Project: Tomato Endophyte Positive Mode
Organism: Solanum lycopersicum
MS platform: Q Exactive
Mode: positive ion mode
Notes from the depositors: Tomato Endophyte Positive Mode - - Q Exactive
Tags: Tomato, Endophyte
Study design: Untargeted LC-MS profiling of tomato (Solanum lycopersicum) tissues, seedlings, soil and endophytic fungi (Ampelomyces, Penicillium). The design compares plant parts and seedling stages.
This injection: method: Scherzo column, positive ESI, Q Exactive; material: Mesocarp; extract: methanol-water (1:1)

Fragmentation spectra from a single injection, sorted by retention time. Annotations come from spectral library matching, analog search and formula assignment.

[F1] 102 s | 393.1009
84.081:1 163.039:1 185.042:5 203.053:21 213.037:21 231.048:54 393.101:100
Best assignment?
Likely formula C13H22O12 ([M+Na]+, ion C13H22NaO12+). (p = 0.97).
Annotated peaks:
185.042 C6H10NaO5+
203.053 C6H12NaO6+ loss of C7H10O6
213.037 C7H10NaO6+ loss of C6H12O6
231.048 C7H12NaO7+ loss of C6H10O5
393.101 precursor

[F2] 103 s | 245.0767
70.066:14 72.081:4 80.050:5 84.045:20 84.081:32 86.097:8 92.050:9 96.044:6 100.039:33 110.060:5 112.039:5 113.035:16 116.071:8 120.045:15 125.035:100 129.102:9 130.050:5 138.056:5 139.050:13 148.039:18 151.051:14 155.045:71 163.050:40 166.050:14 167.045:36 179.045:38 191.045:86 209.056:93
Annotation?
C9H12N2O6, seen as [M+H]+. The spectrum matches Pseudouridine, C(O)C1OC(c2cnc(O)nc2O)C(O)C1O (MSI level 2). (Nucleosides, nucleotides, and analogues / Nucleoside and nucleotide analogues).
Annotated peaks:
80.050 C5H6N+ loss of C4H7NO6
84.045 C4H6NO+ loss of C5H7NO5
92.050 C6H6N+ loss of C3H7NO6
96.044 C5H6NO+ loss of C4H7NO5
100.039 C4H6NO2+ loss of C5H7NO4
110.060 C6H8NO+ loss of C3H5NO5
112.039 C5H6NO2+ loss of C4H7NO4
120.045 C7H6NO+ loss of C2H7NO5
125.035 C5H5N2O2+ loss of C4H8O4
138.056 C7H8NO2+ loss of C2H5NO4
139.050 C6H7N2O2+ loss of C3H6O4
148.039 C8H6NO2+ loss of CH7NO4
151.051 C7H7N2O2+ loss of C2H6O4
155.045 C6H7N2O3+ loss of C3H6O3
163.050 C8H7N2O2+ loss of CH6O4
166.050 C8H8NO3+ loss of CH5NO3
167.045 C7H7N2O3+ loss of C2H6O3
179.045 C8H7N2O3+ loss of CH6O3
191.045 C9H7N2O3+ loss of 3 H2O
209.056 C9H9N2O4+ loss of 2 H2O

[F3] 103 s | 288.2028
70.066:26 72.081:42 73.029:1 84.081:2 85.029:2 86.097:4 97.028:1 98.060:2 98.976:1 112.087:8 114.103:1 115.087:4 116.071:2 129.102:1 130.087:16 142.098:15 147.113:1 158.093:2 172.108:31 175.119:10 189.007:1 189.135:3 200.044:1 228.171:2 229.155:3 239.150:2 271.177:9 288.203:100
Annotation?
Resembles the [M+H]+ spectrum of Valylarginine (CC(C)C(N)C(=O)NC(CCCN=C(N)N)C(=O)O, m/z 274.1874); the precursor differs by +CH2. Ion C12H26N5O3+, neutral C12H25N5O3. Reads as one more CH2 (methylated form or homolog). The scaffold is a hypothesis.
Annotated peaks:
70.066 C4H8N+
72.081 C4H10N+
84.081 C5H10N+
86.097 C5H12N+
98.060 C5H8NO+ loss of C7H18N4O2
112.087 C5H10N3+ loss of C7H16N2O3
114.103 C5H12N3+ loss of C7H14N2O3
115.087 C5H11N2O+ loss of C7H15N3O2
116.071 C5H10NO2+ loss of C7H16N4O
129.102 C6H13N2O+ loss of C6H13N3O2
130.087 C6H12NO2+ loss of C6H14N4O
142.098 C6H12N3O+ loss of C6H14N2O2
147.113 C6H15N2O2+ loss of C6H11N3O
158.093 C6H12N3O2+ loss of C6H14N2O
172.108 C7H14N3O2+ loss of C5H12N2O
175.119 C6H15N4O2+ loss of C6H11NO
189.135 C7H17N4O2+ loss of C5H9NO
228.171 C11H22N3O2+ loss of CH4N2O
229.155 C11H21N2O3+ loss of CH5N3
239.150 C11H19N4O2+ loss of CH7NO
271.177 C12H23N4O3+ loss of NH3
288.203 precursor

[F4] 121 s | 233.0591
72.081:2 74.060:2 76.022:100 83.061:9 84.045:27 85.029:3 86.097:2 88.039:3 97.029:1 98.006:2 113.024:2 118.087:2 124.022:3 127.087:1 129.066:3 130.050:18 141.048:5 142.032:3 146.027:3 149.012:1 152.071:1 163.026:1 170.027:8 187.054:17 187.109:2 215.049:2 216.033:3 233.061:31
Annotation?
The ion is C8H13N2O4S+. Class: Carboxylic acids and derivatives. (p = 1.00).
Annotated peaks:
76.022 C2H6NS+ loss of C6H7NO4
83.061 C4H7N2+ loss of C4H6O4S
84.045 C4H6NO+ loss of C4H7NO3S
130.050 C5H8NO3+ loss of C3H5NOS
141.048 C6H9N2S+ loss of C2H4O4
170.027 C7H8NO2S+ loss of CH5NO2
187.054 C7H11N2O2S+ loss of CH2O2
233.061 precursor

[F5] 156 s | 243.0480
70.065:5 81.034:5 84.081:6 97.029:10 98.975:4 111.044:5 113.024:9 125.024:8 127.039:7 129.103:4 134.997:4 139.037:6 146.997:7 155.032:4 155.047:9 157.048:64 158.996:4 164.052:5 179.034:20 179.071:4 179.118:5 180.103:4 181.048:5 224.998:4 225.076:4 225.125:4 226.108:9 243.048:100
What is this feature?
Likely formula C8H12O7 ([M+Na]+, ion C8H12NaO7+). (p = 0.90).
Annotated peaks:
81.034 C5H5O+ loss of C3H7NaO6
97.029 C5H5O2+ loss of C3H7NaO5
111.044 C6H7O2+ loss of C2H5NaO5
113.024 C5H5O3+ loss of C3H7NaO4
125.024 C6H5O3+ loss of C2H7NaO4
127.039 C6H7O3+ loss of C2H5NaO4
139.037 C5H8NaO3+ loss of C3H4O4
155.032 C5H8NaO4+ loss of C3H4O3
157.048 C5H10NaO4+ loss of C3H2O3
181.048 C7H10NaO4+ loss of CH2O3
243.048 precursor

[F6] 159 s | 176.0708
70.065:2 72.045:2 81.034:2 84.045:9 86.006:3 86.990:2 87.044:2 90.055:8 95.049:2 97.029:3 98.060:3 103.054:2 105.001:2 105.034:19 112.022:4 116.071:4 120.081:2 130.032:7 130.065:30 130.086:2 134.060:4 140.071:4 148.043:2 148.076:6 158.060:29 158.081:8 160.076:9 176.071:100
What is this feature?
The ion is C10H10NO2+. (p = 1.00).
Annotated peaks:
72.045 C3H6NO+ loss of C7H4O
81.034 C5H5O+ loss of C5H5NO
84.045 C4H6NO+ loss of C6H4O
87.044 C4H7O2+ loss of C6H3N
95.049 C6H7O+ loss of C4H3NO
97.029 C5H5O2+ loss of C5H5N
103.054 C8H7+ loss of C2H3NO2
105.034 C7H5O+ loss of C3H5NO
120.081 C8H10N+ loss of C2O2
130.065 C9H8N+ loss of CH2O2
134.060 C8H8NO+ loss of C2H2O
148.076 C9H10NO+ loss of CO
158.060 C10H8NO+ loss of H2O
176.071 precursor

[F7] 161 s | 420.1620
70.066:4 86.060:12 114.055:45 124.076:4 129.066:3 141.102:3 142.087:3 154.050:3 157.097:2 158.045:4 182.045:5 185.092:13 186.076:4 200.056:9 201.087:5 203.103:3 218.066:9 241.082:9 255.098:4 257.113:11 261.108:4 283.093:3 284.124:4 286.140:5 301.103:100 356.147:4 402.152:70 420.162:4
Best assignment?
Likely formula C16H25N3O10 ([M+H]+, ion C16H26N3O10+). Class: Carboxylic acids and derivatives. (p = 0.95).
Annotated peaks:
70.066 C4H8N+
86.060 C4H8NO+
114.055 C5H8NO2+
124.076 C7H10NO+
158.045 C6H8NO4+
182.045 C8H8NO4+
185.092 C8H13N2O3+
186.076 C8H12NO4+
200.056 C8H10NO5+
201.087 C8H13N2O4+
218.066 C8H12NO6+
241.082 C10H13N2O5+ loss of C6H13NO5
257.113 C11H17N2O5+ loss of C5H9NO5
284.124 C12H18N3O5+ loss of C4H8O5
286.140 C12H20N3O5+ loss of C4H6O5
301.103 C12H17N2O7+ loss of C4H9NO3
356.147 C15H22N3O7+ loss of CH2O2 + H2O
402.152 C16H24N3O9+ loss of H2O
420.162 precursor

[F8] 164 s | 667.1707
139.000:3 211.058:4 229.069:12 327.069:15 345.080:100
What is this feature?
Likely formula C12H18O10 ([2M+Na]+, ion C24H36NaO20+). Another ion of the same compound would help confirm this. (p = 0.91).
Annotated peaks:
211.058 C8H12NaO5+
229.069 C8H14NaO6+
327.069 C12H16NaO9+
345.080 C12H18NaO10+

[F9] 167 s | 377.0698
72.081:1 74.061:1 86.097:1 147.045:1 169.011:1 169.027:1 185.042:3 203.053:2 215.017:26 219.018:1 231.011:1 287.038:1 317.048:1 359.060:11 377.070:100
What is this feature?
Likely formula C12H18O12 ([M+Na]+, ion C12H18NaO12+). (p = 0.97).
Annotated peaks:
147.045 C9H7O2+
169.011 C5H6NaO5+
185.042 C6H10NaO5+ loss of C6H8O7
203.053 C6H12NaO6+ loss of C6H6O6
215.017 C6H8NaO7+ loss of C6H10O5
231.011 C6H8NaO8+ loss of C6H10O4
317.048 C10H14NaO10+ loss of C2H4O2
359.060 C12H16NaO11+ loss of H2O
377.070 precursor
Structure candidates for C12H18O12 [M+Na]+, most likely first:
O=CC(O)C(O)C(O)C(O)COC(=O)CC(O)(CC(=O)O)C(=O)O 0.17
O=C(O)CC(O)(CC(=O)OCC1OC(O)C(O)C(O)C1O)C(=O)O (in silico) 0.05
O=C(O)CC(O)(CC(=O)O)C(=O)OCC1OC(O)C(O)C(O)C1O (in silico) 0.03
none of these 0.75

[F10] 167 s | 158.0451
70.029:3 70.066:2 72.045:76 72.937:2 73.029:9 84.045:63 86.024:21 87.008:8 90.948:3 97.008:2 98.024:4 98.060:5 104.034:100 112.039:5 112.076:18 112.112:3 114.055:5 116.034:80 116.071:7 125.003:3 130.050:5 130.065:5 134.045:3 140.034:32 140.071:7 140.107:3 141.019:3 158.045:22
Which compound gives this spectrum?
The ion is C6H8NO4+. (p = 0.98).
Annotated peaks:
72.045 C3H6NO+ loss of C3H2O3
73.029 C3H5O2+ loss of C3H3NO2
84.045 C4H6NO+ loss of C2H2O3
86.024 C3H4NO2+ loss of C3H4O2
87.008 C3H3O3+ loss of C3H5NO
98.024 C4H4NO2+ loss of C2H4O2
104.034 C3H6NO3+ loss of C3H2O
112.039 C5H6NO2+ loss of CH2O2
114.055 C5H8NO2+ loss of CO2
116.034 C4H6NO3+ loss of C2H2O
130.050 C5H8NO3+ loss of CO
140.034 C6H6NO3+ loss of H2O
158.045 precursor

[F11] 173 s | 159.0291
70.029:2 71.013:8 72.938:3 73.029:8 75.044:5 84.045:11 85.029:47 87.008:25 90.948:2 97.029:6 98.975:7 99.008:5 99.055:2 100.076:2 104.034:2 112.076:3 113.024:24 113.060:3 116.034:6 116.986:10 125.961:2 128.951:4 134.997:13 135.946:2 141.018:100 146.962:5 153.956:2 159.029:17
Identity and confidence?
The ion is C6H7O5+. (p = 1.00).
Annotated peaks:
71.013 C3H3O2+ loss of C3H4O3
73.029 C3H5O2+ loss of C3H2O3
75.044 C3H7O2+ loss of C3O3
85.029 C4H5O2+ loss of C2H2O3
87.008 C3H3O3+ loss of C3H4O2
97.029 C5H5O2+ loss of CH2O3
99.008 C4H3O3+ loss of C2H4O2
113.024 C5H5O3+ loss of CH2O2
141.018 C6H5O4+ loss of H2O
159.029 precursor

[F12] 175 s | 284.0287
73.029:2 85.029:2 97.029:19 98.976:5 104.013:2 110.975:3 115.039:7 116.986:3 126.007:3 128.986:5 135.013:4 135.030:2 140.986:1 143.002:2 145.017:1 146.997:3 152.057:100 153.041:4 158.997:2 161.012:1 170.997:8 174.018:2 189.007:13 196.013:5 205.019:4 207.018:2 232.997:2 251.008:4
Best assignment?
Not annotated.
